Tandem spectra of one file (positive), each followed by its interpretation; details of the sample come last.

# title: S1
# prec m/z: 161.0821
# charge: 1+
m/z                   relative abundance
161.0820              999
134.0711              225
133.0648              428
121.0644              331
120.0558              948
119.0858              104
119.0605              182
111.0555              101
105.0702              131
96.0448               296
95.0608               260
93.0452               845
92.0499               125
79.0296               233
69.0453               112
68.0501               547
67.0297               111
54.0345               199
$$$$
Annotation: Ion formula C8H9N4+; adduct and structure open. RT = 0.5 min.
Peaks:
54.0345 C3H4N+
67.0297 C3H3N2+ (C5H6N2 lost)
68.0501 C4H6N+ (C4H3N3 lost)
69.0453 C3H5N2+ (C5H4N2 lost)
79.0296 C4H3N2+ (C4H6N2 lost)
92.0499 C6H6N+ (C2H3N3 lost)
93.0452 C5H5N2+ (C3H4N2 lost)
95.0608 C5H7N2+ (C3H2N2 lost)
119.0605 C7H7N2+ (CH2N2 lost)
120.0558 C6H6N3+ (C2H3N lost)
121.0644 C6H7N3+•
134.0711 C7H8N3+ (HCN lost)
161.0820 C8H9N4+ (precursor)

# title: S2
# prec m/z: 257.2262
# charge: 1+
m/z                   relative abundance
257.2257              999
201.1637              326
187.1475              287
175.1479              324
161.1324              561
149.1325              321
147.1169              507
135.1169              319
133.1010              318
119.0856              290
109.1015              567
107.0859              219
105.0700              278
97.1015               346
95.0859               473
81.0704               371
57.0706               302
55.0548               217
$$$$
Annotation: Ion formula C19H29+; adduct and structure open. RT = 0.5 min.
Ranked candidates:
0.08 Androstane-3,17-diol, CC12CCC3C(CCC4CC(O)CCC43C)C1CCC2O as [M+H-2H2O]+
0.08 CC12CCCC1C1CC=C3CC(O)CCC3(C)C1CC2 as [M+H-H2O]+
0.08 CC12CCCC=C1CCC1C2CCC2(C)C(O)CCC12 as [M+H-H2O]+
0.76 other
Peaks:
55.0548 C4H7+
57.0706 C4H9+
81.0704 C6H9+
95.0859 C7H11+
97.1015 C7H13+
105.0700 C8H9+
107.0859 C8H11+
109.1015 C8H13+
119.0856 C9H11+
135.1169 C10H15+
147.1169 C11H15+
149.1325 C11H17+
161.1324 C12H17+ (C7H12 lost)
175.1479 C13H19+ (C6H10 lost)
187.1475 C14H19+ (C5H10 lost)
201.1637 C15H21+ (C4H8 lost)
257.2257 C19H29+ (precursor)

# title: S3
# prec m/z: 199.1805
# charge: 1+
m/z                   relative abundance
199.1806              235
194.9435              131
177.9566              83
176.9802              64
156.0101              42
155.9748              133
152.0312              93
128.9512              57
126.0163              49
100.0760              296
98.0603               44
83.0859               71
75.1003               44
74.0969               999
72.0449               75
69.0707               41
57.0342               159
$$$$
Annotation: Ion C11H23N2O+, likely [M+H]+ of C11H22N2O; structure open. Likely class: Organic carbonic acids and derivatives. RT = 0.6 min.
Ranked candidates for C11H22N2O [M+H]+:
0.45 3-cyclohexyl-1,1-diethylurea, CCN(CC)C(=O)NC1CCCCC1
0.55 other
Peaks:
57.0342 C3H5O+
69.0707 C5H9+
72.0449 C3H6NO+
74.0969 C4H12N+
83.0859 C6H11+
98.0603 C5H8NO+
100.0760 C5H10NO+ (C6H13N lost)
199.1806 C11H23N2O+ (precursor)

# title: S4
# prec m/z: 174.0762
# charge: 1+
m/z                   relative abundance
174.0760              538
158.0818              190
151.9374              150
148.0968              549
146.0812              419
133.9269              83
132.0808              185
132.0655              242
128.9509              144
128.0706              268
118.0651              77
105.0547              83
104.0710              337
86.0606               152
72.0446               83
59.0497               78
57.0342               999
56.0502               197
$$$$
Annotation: Ion formula C7H12NO4+; adduct and structure open. RT = 0.7 min.
Peaks:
56.0502 C3H6N+
57.0342 C3H5O+
59.0497 C3H7O+
72.0446 C3H6NO+
86.0606 C4H8NO+ (C3H4O3 lost)
104.0710 C4H10NO2+ (C3H2O2 lost)
105.0547 C4H9O3+ (C3H3NO lost)
128.0706 C6H10NO2+ (CH2O2 lost)
132.0655 C5H10NO3+ (C2H2O lost)
146.0812 C6H12NO3+ (CO lost)
174.0760 C7H12NO4+ (precursor)

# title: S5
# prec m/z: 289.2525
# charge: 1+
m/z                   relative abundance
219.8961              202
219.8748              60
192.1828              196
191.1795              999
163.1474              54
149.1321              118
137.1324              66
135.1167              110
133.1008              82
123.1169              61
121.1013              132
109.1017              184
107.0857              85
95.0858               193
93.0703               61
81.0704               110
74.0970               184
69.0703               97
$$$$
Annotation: Ion formula C20H33O+; adduct and structure open. RT = 0.9 min.
Peaks:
69.0703 C5H9+
81.0704 C6H9+
93.0703 C7H9+
95.0858 C7H11+
107.0857 C8H11+
109.1017 C8H13+
123.1169 C9H15+
135.1167 C10H15+
137.1324 C10H17+
149.1321 C11H17+
163.1474 C12H19+
191.1795 C14H23+ (C6H10O lost)

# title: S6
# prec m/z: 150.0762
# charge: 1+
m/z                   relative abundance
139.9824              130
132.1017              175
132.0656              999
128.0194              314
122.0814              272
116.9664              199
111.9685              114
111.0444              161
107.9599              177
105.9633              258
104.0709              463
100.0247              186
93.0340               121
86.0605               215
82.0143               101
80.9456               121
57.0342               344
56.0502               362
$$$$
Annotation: Ion C5H12NO4+, likely [M+H]+ of C5H11NO4; structure open. RT = 1.2 min.
Peaks:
56.0502 C3H6N+ (C2H6O4 lost)
57.0342 C3H5O+ (C2H7NO3 lost)
86.0605 C4H8NO+ (CH2O2 + H2O lost)
104.0709 C4H10NO2+ (CH2O2 lost)
122.0814 C4H12NO3+ (CO lost)
132.0656 C5H10NO3+ (H2O lost)

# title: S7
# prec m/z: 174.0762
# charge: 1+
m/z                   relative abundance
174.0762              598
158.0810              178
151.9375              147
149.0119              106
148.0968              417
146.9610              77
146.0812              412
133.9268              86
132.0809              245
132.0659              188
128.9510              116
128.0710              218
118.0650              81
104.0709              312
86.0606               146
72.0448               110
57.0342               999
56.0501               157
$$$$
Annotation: Ion formula C7H12NO4+; adduct and structure open. RT = 1.3 min.
Peaks:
56.0501 C3H6N+
57.0342 C3H5O+
72.0448 C3H6NO+
86.0606 C4H8NO+ (C3H4O3 lost)
104.0709 C4H10NO2+ (C3H2O2 lost)
128.0710 C6H10NO2+ (CH2O2 lost)
132.0659 C5H10NO3+ (C2H2O lost)
146.0812 C6H12NO3+ (CO lost)
174.0762 C7H12NO4+ (precursor)

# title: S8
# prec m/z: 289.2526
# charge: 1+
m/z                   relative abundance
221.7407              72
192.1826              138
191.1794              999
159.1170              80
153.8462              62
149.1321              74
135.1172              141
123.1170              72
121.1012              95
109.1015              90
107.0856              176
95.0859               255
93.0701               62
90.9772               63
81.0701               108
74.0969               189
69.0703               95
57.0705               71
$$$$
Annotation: Ion formula C20H33O+; adduct and structure open. RT = 1.3 min.
Peaks:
57.0705 C4H9+
69.0703 C5H9+
81.0701 C6H9+
93.0701 C7H9+
95.0859 C7H11+
107.0856 C8H11+
109.1015 C8H13+
123.1170 C9H15+
135.1172 C10H15+
149.1321 C11H17+
159.1170 C12H15+
191.1794 C14H23+ (C6H10O lost)

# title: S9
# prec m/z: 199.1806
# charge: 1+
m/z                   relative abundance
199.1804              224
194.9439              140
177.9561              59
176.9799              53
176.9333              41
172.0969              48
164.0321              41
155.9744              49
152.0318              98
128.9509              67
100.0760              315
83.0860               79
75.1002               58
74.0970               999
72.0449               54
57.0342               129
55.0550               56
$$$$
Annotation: Ion C11H23N2O+, likely [M+H]+ of C11H22N2O; structure open. RT = 1.4 min.
Ranked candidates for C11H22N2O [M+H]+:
0.45 3-cyclohexyl-1,1-diethylurea, CCN(CC)C(=O)NC1CCCCC1
0.55 other
Peaks:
55.0550 C4H7+
57.0342 C3H5O+
72.0449 C3H6NO+
74.0970 C4H12N+
83.0860 C6H11+
100.0760 C5H10NO+ (C6H13N lost)
199.1804 C11H23N2O+ (precursor)

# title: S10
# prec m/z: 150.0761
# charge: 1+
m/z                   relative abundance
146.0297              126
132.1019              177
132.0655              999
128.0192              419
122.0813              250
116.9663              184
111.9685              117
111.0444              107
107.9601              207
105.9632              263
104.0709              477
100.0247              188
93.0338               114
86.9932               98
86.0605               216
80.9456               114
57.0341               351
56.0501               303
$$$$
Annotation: Ion C5H12NO4+, likely [M+H]+ of C5H11NO4; structure open. RT = 1.6 min.
Peaks:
56.0501 C3H6N+ (C2H6O4 lost)
57.0341 C3H5O+ (C2H7NO3 lost)
86.0605 C4H8NO+ (CH2O2 + H2O lost)
104.0709 C4H10NO2+ (CH2O2 lost)
122.0813 C4H12NO3+ (CO lost)
132.0655 C5H10NO3+ (H2O lost)

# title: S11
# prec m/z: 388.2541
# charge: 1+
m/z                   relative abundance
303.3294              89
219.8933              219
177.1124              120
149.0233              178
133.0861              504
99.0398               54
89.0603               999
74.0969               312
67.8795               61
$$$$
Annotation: Ion formula C16H38NO9+; adduct and structure open. RT = 1.9 min.
Peaks:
89.0603 C4H9O2+
149.0233 C8H5O3+
177.1124 C8H17O4+

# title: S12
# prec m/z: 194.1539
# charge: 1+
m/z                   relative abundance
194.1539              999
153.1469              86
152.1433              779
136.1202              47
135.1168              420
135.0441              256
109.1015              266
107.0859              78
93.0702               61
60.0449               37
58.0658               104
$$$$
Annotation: Ion formula C12H20NO+; adduct and structure open. RT = 2.2 min.
Peaks:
58.0658 C3H8N+
60.0449 C2H6NO+
93.0702 C7H9+
107.0859 C8H11+ (C4H9NO lost)
109.1015 C8H13+ (C4H7NO lost)
135.1168 C10H15+ (C2H5NO lost)
152.1433 C10H18N+ (C2H2O lost)
194.1539 C12H20NO+ (precursor)

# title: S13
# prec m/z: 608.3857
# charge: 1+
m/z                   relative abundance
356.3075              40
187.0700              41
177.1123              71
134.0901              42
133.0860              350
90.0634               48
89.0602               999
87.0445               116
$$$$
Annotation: Tentative: HO-PEG13-OH (C26H54O14, [M+NH4]+), OCCOCCOCCOCCOCCOCCOCCOCCOCCOCCOCCOCCOCCO, or a close isomer. RT = 2.9 min.
Peaks:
87.0445 C4H7O2+
89.0602 C4H9O2+
177.1123 C8H17O4+

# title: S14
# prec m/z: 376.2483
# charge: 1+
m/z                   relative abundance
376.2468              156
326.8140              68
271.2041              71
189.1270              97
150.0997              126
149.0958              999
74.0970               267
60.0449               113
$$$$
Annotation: Ion formula C22H34NO4+; adduct and structure open. RT = 3.6 min.
Peaks:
60.0449 C2H6NO+
74.0970 C4H12N+
149.0958 C10H13O+
189.1270 C13H17O+
376.2468 C22H34NO4+ (precursor)

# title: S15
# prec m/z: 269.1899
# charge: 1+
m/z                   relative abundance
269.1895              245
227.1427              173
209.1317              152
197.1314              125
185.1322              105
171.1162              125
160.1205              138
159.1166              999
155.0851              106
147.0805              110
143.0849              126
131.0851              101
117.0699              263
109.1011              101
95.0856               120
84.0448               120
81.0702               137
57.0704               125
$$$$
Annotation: Ion formula C19H25O+; adduct and structure open. RT = 3.8 min.
Ranked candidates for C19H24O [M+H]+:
0.13 CC(C)c1ccc2c(c1)CCC1C(C=O)=CCCC21C
0.07 C=C1C(=O)CCC2(C)c3ccc(C(C)C)cc3CCC12
0.80 other
Peaks:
57.0704 C4H9+
81.0702 C6H9+
95.0856 C7H11+
109.1011 C8H13+
117.0699 C9H9+
131.0851 C10H11+
143.0849 C11H11+
147.0805 C10H11O+
155.0851 C12H11+
159.1166 C12H15+
171.1162 C13H15+ (C6H10O lost)
185.1322 C14H17+ (C5H8O lost)
209.1317 C16H17+ (C3H8O lost)
227.1427 C16H19O+ (C3H6 lost)
269.1895 C19H25O+ (precursor)

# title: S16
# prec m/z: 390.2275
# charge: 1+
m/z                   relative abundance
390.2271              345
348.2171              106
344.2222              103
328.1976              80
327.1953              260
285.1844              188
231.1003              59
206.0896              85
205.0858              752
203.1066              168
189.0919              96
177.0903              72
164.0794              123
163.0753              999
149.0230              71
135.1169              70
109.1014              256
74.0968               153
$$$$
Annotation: Ion formula C22H32NO5+; adduct and structure open. RT = 4.4 min.
Peaks:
109.1014 C8H13+
135.1169 C10H15+
149.0230 C8H5O3+
163.0753 C10H11O2+
177.0903 C11H13O2+
189.0919 C12H13O2+
203.1066 C13H15O2+
205.0858 C12H13O3+
285.1844 C19H25O2+
327.1953 C21H27O3+ (CH5NO2 lost)
344.2222 C21H30NO3+ (CH2O2 lost)
348.2171 C20H30NO4+ (C2H2O lost)
390.2271 C22H32NO5+ (precursor)

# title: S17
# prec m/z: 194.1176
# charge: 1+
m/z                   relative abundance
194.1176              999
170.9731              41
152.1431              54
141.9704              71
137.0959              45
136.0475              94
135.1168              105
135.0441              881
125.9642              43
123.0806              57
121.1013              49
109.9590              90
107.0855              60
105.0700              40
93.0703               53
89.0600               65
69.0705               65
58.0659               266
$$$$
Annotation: Ion formula C11H16NO2+; adduct and structure open. RT = 4.5 min.
Ranked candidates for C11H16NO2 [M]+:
0.28 (4-carboxyphenyl)methyl-trimethylazanium, C[N+](C)(C)Cc1ccc(C(=O)O)cc1
0.21 (3-carboxyphenyl)methyl-trimethylazanium, C[N+](C)(C)Cc1cccc(C(=O)O)c1
0.51 other
Peaks:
58.0659 C3H8N+
69.0705 C5H9+
93.0703 C7H9+
105.0700 C8H9+ (C3H7NO2 lost)
107.0855 C8H11+ (C3H5NO2 lost)
123.0806 C8H11O+ (C3H5NO lost)
135.0441 C8H7O2+ (C3H9N lost)
135.1168 C10H15+ (CHNO2 lost)
137.0959 C9H13O+ (C2H3NO lost)
194.1176 C11H16NO2+ (precursor)

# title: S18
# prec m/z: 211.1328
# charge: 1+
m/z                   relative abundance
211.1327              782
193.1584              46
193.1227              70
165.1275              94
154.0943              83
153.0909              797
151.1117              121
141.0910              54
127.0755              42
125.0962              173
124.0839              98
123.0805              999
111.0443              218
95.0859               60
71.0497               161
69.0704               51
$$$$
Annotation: Ion formula C12H19O3+; adduct and structure open. RT = 4.5 min.
Peaks:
69.0704 C5H9+
71.0497 C4H7O+
95.0859 C7H11+
111.0443 C6H7O2+
123.0805 C8H11O+ (C4H8O2 lost)
125.0962 C8H13O+ (C4H6O2 lost)
127.0755 C7H11O2+ (C5H8O lost)
141.0910 C8H13O2+ (C4H6O lost)
151.1117 C10H15O+ (C2H4O2 lost)
153.0909 C9H13O2+ (C3H6O lost)
165.1275 C11H17O+ (CH2O2 lost)
193.1227 C12H17O2+ (H2O lost)
211.1327 C12H19O3+ (precursor)

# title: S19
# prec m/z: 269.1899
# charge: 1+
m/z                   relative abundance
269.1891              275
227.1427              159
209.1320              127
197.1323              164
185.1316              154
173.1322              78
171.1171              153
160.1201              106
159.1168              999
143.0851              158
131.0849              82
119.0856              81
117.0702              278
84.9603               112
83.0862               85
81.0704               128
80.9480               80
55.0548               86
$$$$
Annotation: Ion formula C19H25O+; adduct and structure open. RT = 4.7 min.
Ranked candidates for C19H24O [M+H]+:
0.13 CC(C)c1ccc2c(c1)CCC1C(C=O)=CCCC21C
0.07 C=C1C(=O)CCC2(C)c3ccc(C(C)C)cc3CCC12
0.80 other
Peaks:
55.0548 C4H7+
81.0704 C6H9+
83.0862 C6H11+
117.0702 C9H9+
119.0856 C9H11+
131.0849 C10H11+
143.0851 C11H11+
159.1168 C12H15+
171.1171 C13H15+ (C6H10O lost)
173.1322 C13H17+ (C6H8O lost)
197.1323 C15H17+ (C4H8O lost)
209.1320 C16H17+ (C3H8O lost)
227.1427 C16H19O+ (C3H6 lost)
269.1891 C19H25O+ (precursor)

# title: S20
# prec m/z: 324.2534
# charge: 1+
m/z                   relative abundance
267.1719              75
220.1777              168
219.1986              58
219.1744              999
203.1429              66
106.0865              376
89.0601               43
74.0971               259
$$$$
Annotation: Ion C19H34NO3+, likely [M+H]+ of C19H33NO3; structure open. RT = 4.9 min.
Ranked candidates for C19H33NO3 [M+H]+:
0.47 4-[[bis(2-hydroxyethyl)amino]methyl]-2,6-ditert-butylphenol, CC(C)(C)c1cc(CN(CCO)CCO)cc(C(C)(C)C)c1O
0.53 other
Peaks:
74.0971 C4H12N+
106.0865 C4H12NO2+
219.1744 C15H23O+

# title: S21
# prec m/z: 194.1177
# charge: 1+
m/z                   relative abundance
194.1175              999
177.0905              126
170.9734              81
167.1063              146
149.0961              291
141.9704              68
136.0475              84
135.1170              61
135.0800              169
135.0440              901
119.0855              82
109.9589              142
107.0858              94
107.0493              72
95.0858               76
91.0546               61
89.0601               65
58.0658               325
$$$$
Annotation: Ion formula C11H16NO2+; adduct and structure open. RT = 5.2 min.
Peaks:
58.0658 C3H8N+
91.0546 C7H7+
95.0858 C7H11+ (C4H5NO2 lost)
107.0493 C7H7O+ (C4H9NO lost)
107.0858 C8H11+ (C3H5NO2 lost)
119.0855 C9H11+ (C2H5NO2 lost)
135.0440 C8H7O2+ (C3H9N lost)
135.0800 C9H11O+ (C2H5NO lost)
135.1170 C10H15+ (CHNO2 lost)
149.0961 C10H13O+ (CH3NO lost)
167.1063 C10H15O2+ (HCN lost)
177.0905 C11H13O2+ (NH3 lost)
194.1175 C11H16NO2+ (precursor)

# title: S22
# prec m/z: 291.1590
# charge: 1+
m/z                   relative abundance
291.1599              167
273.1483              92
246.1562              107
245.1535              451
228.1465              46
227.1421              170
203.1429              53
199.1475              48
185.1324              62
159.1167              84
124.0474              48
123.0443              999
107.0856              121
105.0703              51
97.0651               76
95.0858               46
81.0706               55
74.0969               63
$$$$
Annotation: Ion C17H23O4+, likely [M+H]+ of C17H22O4; structure open. RT = 5.4 min.
Ranked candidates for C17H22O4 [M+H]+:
0.11 CC1(C(=O)O)CCCC2(C)C3CCC(=O)C=C3C(=O)CC12
0.89 other
Peaks:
81.0706 C6H9+
95.0858 C7H11+
97.0651 C6H9O+
105.0703 C8H9+
107.0856 C8H11+
123.0443 C7H7O2+
159.1167 C12H15+
185.1324 C14H17+
199.1475 C15H19+ (C2H4O4 lost)
203.1429 C14H19O+ (C3H4O3 lost)
245.1535 C16H21O2+ (CH2O2 lost)
273.1483 C17H21O3+ (H2O lost)
291.1599 C17H23O4+ (precursor)

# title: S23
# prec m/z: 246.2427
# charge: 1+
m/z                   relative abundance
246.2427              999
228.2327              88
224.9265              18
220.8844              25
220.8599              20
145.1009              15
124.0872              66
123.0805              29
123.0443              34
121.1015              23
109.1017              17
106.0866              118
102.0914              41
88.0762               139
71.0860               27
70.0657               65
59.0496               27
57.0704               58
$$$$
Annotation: Ion formula C14H32NO2+; adduct and structure open. RT = 5.4 min.
Peaks:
57.0704 C4H9+
59.0496 C3H7O+
71.0860 C5H11+
109.1017 C8H13+
228.2327 C14H30NO+ (H2O lost)
246.2427 C14H32NO2+ (precursor)

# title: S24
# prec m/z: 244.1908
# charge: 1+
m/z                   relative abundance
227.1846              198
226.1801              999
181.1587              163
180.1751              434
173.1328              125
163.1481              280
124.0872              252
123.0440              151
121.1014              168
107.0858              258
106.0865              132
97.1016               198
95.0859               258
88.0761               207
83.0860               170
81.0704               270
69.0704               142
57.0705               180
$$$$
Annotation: Ion C13H26NO3+, likely [M+H]+ of C13H25NO3; structure open. RT = 5.5 min.
Ranked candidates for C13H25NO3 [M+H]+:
0.21 13-amino-13-oxotridecanoic acid, NC(=O)CCCCCCCCCCCC(=O)O (in silico)
0.79 other
Peaks:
57.0705 C4H9+
69.0704 C5H9+
81.0704 C6H9+
83.0860 C6H11+
88.0761 C4H10NO+
95.0859 C7H11+
97.1016 C7H13+
106.0865 C4H12NO2+
107.0858 C8H11+
123.0440 C7H7O2+
163.1481 C12H19+ (CH7NO3 lost)
173.1328 C13H17+ (H9NO3 lost)
180.1751 C12H22N+ (CH2O2 + H2O lost)
181.1587 C12H21O+ (CH5NO2 lost)
226.1801 C13H24NO2+ (H2O lost)

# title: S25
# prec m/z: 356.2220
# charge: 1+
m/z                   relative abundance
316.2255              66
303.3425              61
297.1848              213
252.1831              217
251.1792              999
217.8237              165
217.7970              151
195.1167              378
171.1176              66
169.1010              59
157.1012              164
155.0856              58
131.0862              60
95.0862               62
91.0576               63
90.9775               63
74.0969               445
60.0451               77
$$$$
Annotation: Ion formula C22H30NO3+; adduct and structure open. RT = 5.6 min.
Peaks:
60.0451 C2H6NO+
74.0969 C4H12N+
95.0862 C7H11+
131.0862 C10H11+
155.0856 C12H11+
157.1012 C12H13+
169.1010 C13H13+
171.1176 C13H15+
195.1167 C15H15+
251.1792 C19H23+
297.1848 C20H25O2+ (C2H5NO lost)

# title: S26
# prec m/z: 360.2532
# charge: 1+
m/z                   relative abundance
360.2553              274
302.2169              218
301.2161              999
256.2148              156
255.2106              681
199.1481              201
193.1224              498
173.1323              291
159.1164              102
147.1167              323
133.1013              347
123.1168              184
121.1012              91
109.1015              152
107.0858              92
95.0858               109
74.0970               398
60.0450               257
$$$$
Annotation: Ion C22H34NO3+, likely [M+H]+ of C22H33NO3; structure open. RT = 5.7 min.
Peaks:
60.0450 C2H6NO+
74.0970 C4H12N+
95.0858 C7H11+
107.0858 C8H11+
109.1015 C8H13+
123.1168 C9H15+
147.1167 C11H15+
159.1164 C12H15+
173.1323 C13H17+
193.1224 C12H17O2+
199.1481 C15H19+
255.2106 C19H27+
301.2161 C20H29O2+ (C2H5NO lost)
360.2553 C22H34NO3+ (precursor)

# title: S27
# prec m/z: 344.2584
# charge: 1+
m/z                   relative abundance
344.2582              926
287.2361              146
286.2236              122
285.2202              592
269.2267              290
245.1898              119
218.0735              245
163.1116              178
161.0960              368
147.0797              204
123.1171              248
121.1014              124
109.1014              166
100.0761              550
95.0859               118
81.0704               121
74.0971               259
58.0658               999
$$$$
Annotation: Ion formula C22H34NO2+; adduct and structure open. RT = 5.8 min.
Peaks:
58.0658 C3H8N+
74.0971 C4H12N+
81.0704 C6H9+
95.0859 C7H11+
100.0761 C5H10NO+
109.1014 C8H13+
123.1171 C9H15+
147.0797 C10H11O+
161.0960 C11H13O+
163.1116 C11H15O+
245.1898 C17H25O+ (C5H9NO lost)
269.2267 C20H29+ (C2H5NO2 lost)
344.2582 C22H34NO2+ (precursor)

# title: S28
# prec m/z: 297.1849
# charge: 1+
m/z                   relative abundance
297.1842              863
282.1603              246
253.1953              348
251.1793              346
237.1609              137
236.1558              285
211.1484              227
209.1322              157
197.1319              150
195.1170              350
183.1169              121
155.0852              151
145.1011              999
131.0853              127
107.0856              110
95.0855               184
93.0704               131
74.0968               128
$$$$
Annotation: Ion formula C20H25O2+; adduct and structure open. Likely class: Prenol lipids. RT = 5.9 min.
Peaks:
93.0704 C7H9+
95.0855 C7H11+
107.0856 C8H11+
131.0853 C10H11+
145.1011 C11H13+
155.0852 C12H11+
183.1169 C14H15+
195.1170 C15H15+
197.1319 C15H17+
209.1322 C16H17+ (C4H8O2 lost)
211.1484 C16H19+ (C4H6O2 lost)
236.1558 C18H20+•
251.1793 C19H23+ (CH2O2 lost)
253.1953 C19H25+ (CO2 lost)
297.1842 C20H25O2+ (precursor)

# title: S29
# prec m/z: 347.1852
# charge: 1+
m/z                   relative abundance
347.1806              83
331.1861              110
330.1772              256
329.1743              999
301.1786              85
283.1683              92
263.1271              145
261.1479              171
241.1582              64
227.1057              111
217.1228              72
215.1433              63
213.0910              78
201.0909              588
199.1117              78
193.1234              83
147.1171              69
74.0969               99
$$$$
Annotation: Ion C20H27O5+, likely [M+H]+ of C20H26O5; structure open. RT = 5.9 min.
Peaks:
147.1171 C11H15+
193.1234 C12H17O2+
199.1117 C14H15O+
201.0909 C13H13O2+
213.0910 C14H13O2+
215.1433 C15H19O+
217.1228 C14H17O2+
241.1582 C17H21O+
261.1479 C16H21O3+ (C4H6O2 lost)
329.1743 C20H25O4+ (H2O lost)

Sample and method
Source given for the study: environmental samples
Instrument: Q Exactive HF
Preparation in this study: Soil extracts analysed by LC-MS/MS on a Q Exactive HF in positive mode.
Run details: method: positive mode LC-MS/MS, Q Exactive HF; setting: forest; material: forest soil
Dataset: Tuebingen Forest Soil Meta-Metabolome
Tags: Soil, Meta-Metabolome
